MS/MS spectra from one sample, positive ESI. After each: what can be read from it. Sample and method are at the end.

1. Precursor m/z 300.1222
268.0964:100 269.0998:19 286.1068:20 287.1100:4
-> C17H18NO4+; most likely C17H17NO4 as [M+H]+. No structure assigned. RT 3.3 min.
Peak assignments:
268.0964 C16H14NO3+ (loss of CH4O)
286.1068 C16H16NO4+ (loss of CH2)
Candidates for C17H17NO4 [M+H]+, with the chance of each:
COC(=O)c1cc2cc3c4c(c2oc1=O)CCCN4CCC3 (in silico), p=0.20
not listed, p=0.80

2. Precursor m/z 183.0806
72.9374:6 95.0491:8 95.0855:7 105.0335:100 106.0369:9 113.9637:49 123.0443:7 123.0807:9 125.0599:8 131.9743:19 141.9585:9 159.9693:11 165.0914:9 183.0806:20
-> Best structure, with high confidence: Benzophenone, O=C(c1ccccc1)c1ccccc1 (C13H10O, [M+H]+). RT 3.4 min.
Peak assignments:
95.0491 C6H7O+ (loss of C7H4)
105.0335 C7H5O+ benzoyl
183.0806 precursor
Candidates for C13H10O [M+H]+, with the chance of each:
Benzophenone, O=C(c1ccccc1)c1ccccc1, p=0.94
not listed, p=0.06

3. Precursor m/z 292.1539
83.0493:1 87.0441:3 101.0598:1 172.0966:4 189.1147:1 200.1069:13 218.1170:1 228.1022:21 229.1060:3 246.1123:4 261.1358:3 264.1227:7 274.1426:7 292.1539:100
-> C16H22NO4+; most likely C16H21NO4 as [M+H]+. No structure assigned. RT 2.2 min.
Peak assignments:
83.0493 C5H7O+
87.0441 C4H7O2+
101.0598 C5H9O2+ (loss of C11H13NO2)
172.0966 C8H14NO3+ (loss of C8H8O)
200.1069 C13H14NO+ (loss of C3H8O3)
218.1170 C13H16NO2+ (loss of C3H6O2)
228.1022 C14H14NO2+ (loss of C2H8O2)
246.1123 C14H16NO3+ (loss of C2H6O)
261.1358 C15H19NO3+•
264.1227 C14H18NO4+ (loss of C2H4)
274.1426 C16H20NO3+ (loss of H2O)
292.1539 precursor

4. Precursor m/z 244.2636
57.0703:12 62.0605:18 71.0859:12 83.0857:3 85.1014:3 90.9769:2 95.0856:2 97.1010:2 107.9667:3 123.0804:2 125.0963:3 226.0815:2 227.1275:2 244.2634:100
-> C15H34NO+; most likely C15H33NO as [M+H]+. No structure assigned. RT 3.4 min.
Peak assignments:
57.0703 C4H9+ (loss of C11H25NO)
62.0605 C2H8NO+ (loss of C13H26)
71.0859 C5H11+ (loss of C10H23NO)
83.0857 C6H11+ (loss of C9H23NO)
85.1014 C6H13+ (loss of C9H21NO)
95.0856 C7H11+ (loss of C8H23NO)
97.1010 C7H13+ (loss of C8H21NO)
244.2634 precursor
Candidates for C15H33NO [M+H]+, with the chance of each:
2-(tridecan-2-ylamino)ethanol, CCCCCCCCCCCC(C)NCCO, p=0.15
not listed, p=0.85

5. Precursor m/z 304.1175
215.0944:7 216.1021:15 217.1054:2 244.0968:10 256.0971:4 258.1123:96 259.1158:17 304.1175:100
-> C16H18NO5+; most likely C16H17NO5 as [M+H]+. No structure assigned. RT 2.8 min.
Peak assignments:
216.1021 C13H14NO2+ (loss of C3H4O3)
244.0968 C14H14NO3+ (loss of C2H4O2)
256.0971 C15H14NO3+ (loss of CH4O2)
258.1123 C15H16NO3+ (loss of CH2O2)
304.1175 precursor

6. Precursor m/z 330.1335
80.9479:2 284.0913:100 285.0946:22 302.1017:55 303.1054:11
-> C18H20NO5+; most likely C18H19NO5 as [M+H]+. No structure assigned. RT 2.7 min.
Peak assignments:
284.0913 C16H14NO4+ (loss of C2H6O)
302.1017 C16H16NO5+ (loss of C2H4)

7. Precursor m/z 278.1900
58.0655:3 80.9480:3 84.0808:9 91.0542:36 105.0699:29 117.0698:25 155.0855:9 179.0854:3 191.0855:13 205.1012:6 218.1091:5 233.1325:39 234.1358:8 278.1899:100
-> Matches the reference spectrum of Amitriptyline. Formula C20H23N, ion [M+H]+, structure CN(C)CCC=C1c2ccccc2CCc2ccccc21. RT 3.1 min.
Peak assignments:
58.0655 C3H8N+ dimethyliminium
84.0808 C5H10N+ (loss of C15H14)
91.0542 C7H7+ benzyl/tropylium
105.0699 C8H9+ (loss of C12H15N)
117.0698 C9H9+ (loss of C11H15N)
155.0855 C12H11+ (loss of C8H13N)
179.0854 C14H11+ (loss of C6H13N)
191.0855 C15H11+ (loss of C5H13N)
205.1012 C16H13+ (loss of C4H11N)
218.1091 C17H14+•
233.1325 C18H17+ (loss of C2H7N)
278.1899 precursor

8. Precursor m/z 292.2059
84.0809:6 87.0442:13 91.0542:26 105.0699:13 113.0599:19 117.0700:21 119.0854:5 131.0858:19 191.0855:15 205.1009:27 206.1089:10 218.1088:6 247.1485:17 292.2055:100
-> C21H26N+; most likely C21H25N as [M+H]+. No structure assigned. RT 3.1 min.
Peak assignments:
84.0809 C5H10N+
91.0542 C7H7+
105.0699 C8H9+ (loss of C13H17N)
117.0700 C9H9+ (loss of C12H17N)
119.0854 C9H11+ (loss of C12H15N)
131.0858 C10H11+ (loss of C11H15N)
191.0855 C15H11+ (loss of C6H15N)
205.1009 C16H13+ (loss of C5H13N)
206.1089 C16H14+•
218.1088 C17H14+•
247.1485 C19H19+ (loss of C2H7N)
292.2055 precursor
Candidates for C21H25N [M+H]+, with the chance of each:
Melitracen, CN(C)CCC=C1c2ccccc2C(C)(C)c2ccccc21, p=0.17
CN(C)CCC=C1C=CC2=C(CCC=C2)Cc2ccccc21, p=0.17
CC1Cc2ccccc2C(=CCCN(C)C)c2ccccc21, p=0.11
CN(C)CCCC1c2ccccc2C2CC2c2ccccc21, p=0.05
not listed, p=0.50

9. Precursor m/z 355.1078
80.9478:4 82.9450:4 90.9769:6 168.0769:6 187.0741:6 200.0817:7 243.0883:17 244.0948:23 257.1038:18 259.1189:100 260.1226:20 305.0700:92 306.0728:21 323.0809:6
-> C14H19N4O5S+; most likely C14H18N4O5S as [M+H]+. No structure assigned. RT 2.8 min.
Peak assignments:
168.0769 C7H10N3O2+ (loss of C7H9NO3S)
200.0817 C11H10N3O+ (loss of C3H9NO4S)
243.0883 C12H11N4O2+ (loss of C2H8O3S)
244.0948 C12H12N4O2+•
257.1038 C13H13N4O2+ (loss of CH6O3S)
259.1189 C13H15N4O2+ (loss of CH4O3S)
305.0700 C13H13N4O3S+ (loss of CH6O2)
323.0809 C13H15N4O4S+ (loss of CH4O)

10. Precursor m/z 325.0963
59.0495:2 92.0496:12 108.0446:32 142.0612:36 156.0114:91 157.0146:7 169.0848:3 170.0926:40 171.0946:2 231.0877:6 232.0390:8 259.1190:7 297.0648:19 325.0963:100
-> C13H17N4O4S+; most likely C13H16N4O4S as [M+H]+. No structure assigned. RT 2.8 min.
Peak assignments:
92.0496 C6H6N+
108.0446 C6H6NO+
142.0612 C5H8N3O2+ (loss of C8H9NO2S)
156.0114 C6H6NO2S+ (loss of C7H11N3O2)
170.0926 C7H12N3O2+ (loss of C6H5NO2S)
231.0877 C11H11N4O2+ (loss of C2H6O2S)
232.0390 C7H10N3O4S+ (loss of C6H7N)
259.1190 C13H15N4O2+ (loss of H2O2S)
297.0648 C11H13N4O4S+ (loss of C2H4)
325.0963 precursor
Candidates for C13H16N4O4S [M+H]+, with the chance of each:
CCOc1nc(NS(=O)(=O)c2ccc(N)cc2)cc(OC)n1 (in silico), p=0.09
CCOc1cc(NS(=O)(=O)c2ccc(N)cc2)nc(OC)n1 (in silico), p=0.05
CCOc1cc(OC)nc(NS(=O)(=O)c2ccc(N)cc2)n1 (in silico), p=0.03
not listed, p=0.83

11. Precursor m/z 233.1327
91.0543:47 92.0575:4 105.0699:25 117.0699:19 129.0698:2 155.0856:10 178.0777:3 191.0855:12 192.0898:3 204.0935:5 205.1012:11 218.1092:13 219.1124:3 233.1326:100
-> Ion formula C18H17+; adduct and structure open. RT 2.9 min.
Peak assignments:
91.0543 C7H7+ (loss of C11H10)
105.0699 C8H9+ (loss of C10H8)
117.0699 C9H9+ (loss of C9H8)
129.0698 C10H9+ (loss of C8H8)
155.0856 C12H11+ (loss of C6H6)
191.0855 C15H11+ (loss of C3H6)
204.0935 C16H12+•
205.1012 C16H13+ (loss of C2H4)
218.1092 C17H14+•
233.1326 precursor

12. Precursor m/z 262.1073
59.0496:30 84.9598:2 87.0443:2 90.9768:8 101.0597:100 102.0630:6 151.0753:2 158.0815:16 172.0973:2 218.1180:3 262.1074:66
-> Ion formula C14H16NO4+; adduct and structure open. RT 2.4 min.
Peak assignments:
59.0496 C3H7O+
101.0597 C5H9O2+ (loss of C9H7NO2)
158.0815 C7H12NO3+ (loss of C7H4O)
262.1074 precursor

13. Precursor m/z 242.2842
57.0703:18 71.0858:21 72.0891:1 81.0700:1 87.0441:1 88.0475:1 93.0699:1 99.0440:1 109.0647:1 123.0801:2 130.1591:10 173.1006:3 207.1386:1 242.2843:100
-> Ion formula C16H36N+; adduct and structure open. RT 3.5 min.
Peak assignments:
57.0703 C4H9+ (loss of C12H27N)
71.0858 C5H11+ (loss of C11H25N)
130.1591 C8H20N+ (loss of C8H16)
242.2843 precursor

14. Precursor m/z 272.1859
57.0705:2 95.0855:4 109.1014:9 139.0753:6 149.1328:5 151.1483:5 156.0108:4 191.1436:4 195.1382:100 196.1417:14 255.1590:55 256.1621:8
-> Ion formula C14H26NO4+; adduct and structure open. RT 3.2 min.
Peak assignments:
109.1014 C8H13+ (loss of C6H13NO4)
139.0753 C8H11O2+ (loss of C6H15NO2)
149.1328 C11H17+ (loss of C3H9NO4)
151.1483 C11H19+ (loss of C3H7NO4)
195.1382 C12H19O2+ (loss of C2H7NO2)
255.1590 C14H23O4+ (loss of NH3)

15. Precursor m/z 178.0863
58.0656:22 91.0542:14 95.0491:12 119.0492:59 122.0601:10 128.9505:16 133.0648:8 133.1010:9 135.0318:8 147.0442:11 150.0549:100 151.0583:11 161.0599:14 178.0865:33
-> Ion formula C10H12NO2+; adduct and structure open. RT 2.3 min.
Peak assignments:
58.0656 C3H8N+ (loss of C7H4O2)
91.0542 C7H7+ (loss of C3H5NO2)
95.0491 C6H7O+ (loss of C4H5NO)
119.0492 C8H7O+ (loss of C2H5NO)
122.0601 C7H8NO+ (loss of C3H4O)
133.0648 C9H9O+ (loss of CH3NO)
147.0442 C9H7O2+ (loss of CH5N)
150.0549 C8H8NO2+ (loss of C2H4)
161.0599 C10H9O2+ (loss of NH3)
178.0865 precursor

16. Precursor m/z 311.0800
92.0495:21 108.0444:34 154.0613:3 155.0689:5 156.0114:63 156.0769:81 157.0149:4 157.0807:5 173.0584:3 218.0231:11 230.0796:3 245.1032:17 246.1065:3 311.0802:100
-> Level 2: Sulfadimethoxine | C12H14N4O4S | [M+H]+ | COc1cc(NS(=O)(=O)c2ccc(N)cc2)nc(OC)n1 Could also be Sulfadoxine (COc1ncnc(NS(=O)(=O)c2ccc(N)cc2)c1OC). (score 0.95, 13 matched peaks). RT 2.5 min.
Peak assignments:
92.0495 C6H6N+
108.0444 C6H6NO+
154.0613 C6H8N3O2+ (loss of C6H7NO2S)
156.0114 C6H6NO2S+ (loss of C6H9N3O2)
156.0769 C6H10N3O2+ (loss of C6H5NO2S)
218.0231 C6H8N3O4S+ (loss of C6H7N)
245.1032 C12H13N4O2+ (loss of H2O2S)
311.0802 precursor

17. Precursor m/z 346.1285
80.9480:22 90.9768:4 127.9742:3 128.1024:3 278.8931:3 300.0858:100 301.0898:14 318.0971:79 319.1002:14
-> C18H20NO6+; most likely C18H19NO6 as [M+H]+. No structure assigned. RT 2.3 min.
Peak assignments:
300.0858 C16H14NO5+ (loss of C2H6O)
318.0971 C16H16NO6+ (loss of C2H4)

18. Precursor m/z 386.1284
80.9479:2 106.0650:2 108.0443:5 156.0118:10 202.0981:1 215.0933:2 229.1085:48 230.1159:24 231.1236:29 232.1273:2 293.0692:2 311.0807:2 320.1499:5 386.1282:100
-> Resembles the [M+H]+ spectrum of Sulfapyrazole (Cc1cc(NS(=O)(=O)c2ccc(N)cc2)n(-c2ccccc2)n1, m/z 329.1067); the precursor differs by +C2H3NO. That gives C18H19N5O3S ([M+H]+). The formula is firmer than the structure. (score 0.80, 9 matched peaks). RT 3.4 min.
Peak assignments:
106.0650 C7H8N+
108.0443 C6H6NO+
156.0118 C6H6NO2S+
202.0981 C11H12N3O+ (loss of C7H8N2O2S)
215.0933 C11H11N4O+ (loss of C7H9NO2S)
229.1085 C12H13N4O+ (loss of C6H7NO2S)
230.1159 C12H14N4O+•
231.1236 C12H15N4O+ (loss of C6H5NO2S)
293.0692 C12H13N4O3S+ (loss of C6H7N)
386.1282 precursor

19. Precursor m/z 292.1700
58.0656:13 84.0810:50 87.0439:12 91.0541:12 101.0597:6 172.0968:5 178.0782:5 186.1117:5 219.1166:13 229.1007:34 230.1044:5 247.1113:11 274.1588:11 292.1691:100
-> C20H22NO+; most likely C20H21NO as [M+H]+. No structure assigned. RT 2.6 min.
Peak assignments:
58.0656 C3H8N+
84.0810 C5H10N+
91.0541 C7H7+
178.0782 C14H10+•
219.1166 C17H15+ (loss of C3H7NO)
229.1007 C18H13+ (loss of C2H9NO)
247.1113 C18H15O+ (loss of C2H7N)
274.1588 C20H20N+ (loss of H2O)
292.1691 precursor

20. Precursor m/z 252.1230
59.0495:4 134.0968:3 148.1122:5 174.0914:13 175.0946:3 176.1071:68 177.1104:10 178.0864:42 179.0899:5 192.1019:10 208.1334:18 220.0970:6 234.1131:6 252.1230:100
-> C13H18NO4+; most likely C13H17NO4 as [M+H]+. No structure assigned. RT 2.2 min.
Peak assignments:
59.0495 C3H7O+ (loss of C10H11NO3)
134.0968 C9H12N+ (loss of C4H6O4)
148.1122 C10H14N+ (loss of C3H4O4)
174.0914 C11H12NO+ (loss of C2H6O3)
176.1071 C11H14NO+ (loss of C2H4O3)
178.0864 C10H12NO2+ (loss of C3H6O2)
192.1019 C11H14NO2+ (loss of C2H4O2)
208.1334 C12H18NO2+ (loss of CO2)
220.0970 C12H14NO3+ (loss of CH4O)
234.1131 C13H16NO3+ (loss of H2O)
252.1230 precursor
Candidates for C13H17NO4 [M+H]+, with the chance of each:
C=CC1=CC(C(C)(C)C(=O)O)C=CN1C(=O)OC, p=0.05
COC(=O)c1c(C=C(C)C(=O)O)c(C)n(C)c1C, p=0.05
not listed, p=0.90

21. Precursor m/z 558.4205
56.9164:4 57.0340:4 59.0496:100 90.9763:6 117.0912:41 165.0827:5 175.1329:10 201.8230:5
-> Best structure, with high confidence: PPG (9), CC(O)COC(C)COC(C)COC(C)COC(C)COC(C)COC(C)COC(C)COC(C)CO (C27H56O10, [M+NH4]+). Class: Organooxygen compounds. RT 3.3 min.
Peak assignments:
57.0340 C3H5O+
59.0496 C3H7O+
117.0912 C6H13O2+
175.1329 C9H19O3+
Candidates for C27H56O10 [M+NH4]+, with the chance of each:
PPG (9), CC(O)COC(C)COC(C)COC(C)COC(C)COC(C)COC(C)COC(C)COC(C)CO, p=0.97
not listed, p=0.03

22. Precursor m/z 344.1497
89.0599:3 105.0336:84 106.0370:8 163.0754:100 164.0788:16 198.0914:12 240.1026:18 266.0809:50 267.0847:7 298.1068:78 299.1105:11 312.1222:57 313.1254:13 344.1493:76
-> C19H22NO5+; most likely C19H21NO5 as [M+H]+. No structure assigned. RT 2.2 min.
Peak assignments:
105.0336 C7H5O+
163.0754 C10H11O2+ (loss of C9H11NO3)
198.0914 C13H12NO+ (loss of C6H10O4)
240.1026 C15H14NO2+ (loss of C4H8O3)
266.0809 C16H12NO3+ (loss of C3H10O2)
298.1068 C17H16NO4+ (loss of C2H6O)
312.1222 C18H18NO4+ (loss of CH4O)
344.1493 precursor

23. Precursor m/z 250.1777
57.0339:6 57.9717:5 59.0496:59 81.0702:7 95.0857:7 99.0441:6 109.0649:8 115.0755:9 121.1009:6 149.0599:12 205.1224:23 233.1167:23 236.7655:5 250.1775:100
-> Ion formula C13H25NNaO2+; adduct and structure open. Another ion of the same compound would help confirm this. RT 3.1 min.
Peak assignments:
57.0339 C3H5O+ (loss of C10H20NNaO)
59.0496 C3H7O+ (loss of C10H18NNaO)
81.0702 C6H9+ (loss of C7H16NNaO2)
95.0857 C7H11+ (loss of C6H14NNaO2)
99.0441 C5H7O2+ (loss of C8H18NNa)
109.0649 C7H9O+ (loss of C6H16NNaO)
115.0755 C6H11O2+ (loss of C7H14NNa)
121.1009 C9H13+ (loss of C4H12NNaO2)
250.1775 precursor

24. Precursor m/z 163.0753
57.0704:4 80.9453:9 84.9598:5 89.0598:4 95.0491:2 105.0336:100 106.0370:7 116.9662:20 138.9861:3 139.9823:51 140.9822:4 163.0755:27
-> Ion formula C10H11O2+; adduct and structure open. RT 2.2 min.
Peak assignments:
105.0336 C7H5O+ (loss of C3H6O)
163.0755 precursor
Candidates, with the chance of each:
Benzoylacetone, CC(=O)CC(=O)c1ccccc1 as [M+H]+, p=0.30
2-hydroxypropyl benzoate, CC(O)COC(=O)c1ccccc1 as [M+H-H2O]+, p=0.04
not listed, p=0.66

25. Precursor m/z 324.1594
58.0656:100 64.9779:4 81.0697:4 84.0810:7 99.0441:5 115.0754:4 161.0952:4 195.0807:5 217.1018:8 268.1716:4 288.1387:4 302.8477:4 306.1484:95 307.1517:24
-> C20H22NO3+; most likely C20H21NO3 as [M+H]+. No structure assigned. RT 2.4 min.
Peak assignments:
58.0656 C3H8N+
81.0697 C6H9+
84.0810 C5H10N+
99.0441 C5H7O2+
195.0807 C14H11O+ (loss of C6H11NO2)
217.1018 C17H13+ (loss of C3H9NO3)
306.1484 C20H20NO2+ (loss of H2O)

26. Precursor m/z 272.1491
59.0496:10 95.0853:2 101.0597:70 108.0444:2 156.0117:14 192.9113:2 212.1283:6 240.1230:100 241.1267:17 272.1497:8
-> C13H22NO5+; most likely C13H21NO5 as [M+H]+. No structure assigned. RT 2.4 min.
Peak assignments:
59.0496 C3H7O+
101.0597 C5H9O2+ (loss of C8H13NO3)
212.1283 C11H18NO3+ (loss of C2H4O2)
240.1230 C12H18NO4+ (loss of CH4O)
272.1497 precursor
Candidates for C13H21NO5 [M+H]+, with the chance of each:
C=CC(=O)N(CCCC(=O)OC)CCCC(=O)OC, p=0.10
not listed, p=0.90

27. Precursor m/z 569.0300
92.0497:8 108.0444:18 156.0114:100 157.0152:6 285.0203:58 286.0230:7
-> Ion formula C20H19Cl2N8O4S2+; adduct and structure open. Class: Benzene and substituted derivatives. RT 2.1 min.
Peak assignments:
92.0497 C6H6N+
108.0444 C6H6NO+

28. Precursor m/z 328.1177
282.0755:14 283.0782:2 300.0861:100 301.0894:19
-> C18H18NO5+; most likely C18H17NO5 as [M+H]+. No structure assigned. RT 2.9 min.
Peak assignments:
282.0755 C16H12NO4+ (loss of C2H6O)
300.0861 C16H14NO5+ (loss of C2H4)

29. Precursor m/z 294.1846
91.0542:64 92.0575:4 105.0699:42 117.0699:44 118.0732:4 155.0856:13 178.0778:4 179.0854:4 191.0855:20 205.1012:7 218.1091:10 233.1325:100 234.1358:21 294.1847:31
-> Ion formula C20H24NO+; adduct and structure open. RT 3.0 min.
Peak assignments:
91.0542 C7H7+
105.0699 C8H9+ (loss of C12H15NO)
117.0699 C9H9+ (loss of C11H15NO)
155.0856 C12H11+ (loss of C8H13NO)
179.0854 C14H11+ (loss of C6H13NO)
191.0855 C15H11+ (loss of C5H13NO)
205.1012 C16H13+ (loss of C4H11NO)
233.1325 C18H17+ (loss of C2H7NO)
294.1847 precursor

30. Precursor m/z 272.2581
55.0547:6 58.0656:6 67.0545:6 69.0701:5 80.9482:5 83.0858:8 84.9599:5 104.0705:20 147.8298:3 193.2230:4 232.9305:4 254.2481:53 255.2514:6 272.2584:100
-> Ion formula C16H34NO2+; adduct and structure open. RT 3.4 min.
Peak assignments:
55.0547 C4H7+
58.0656 C3H8N+
67.0545 C5H7+
69.0701 C5H9+
83.0858 C6H11+ (loss of C10H23NO2)
104.0705 C4H10NO2+ (loss of C12H24)
254.2481 C16H32NO+ (loss of H2O)
272.2584 precursor

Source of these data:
Source: Homo sapiens
Mass spectrometer: Q Exactive
Run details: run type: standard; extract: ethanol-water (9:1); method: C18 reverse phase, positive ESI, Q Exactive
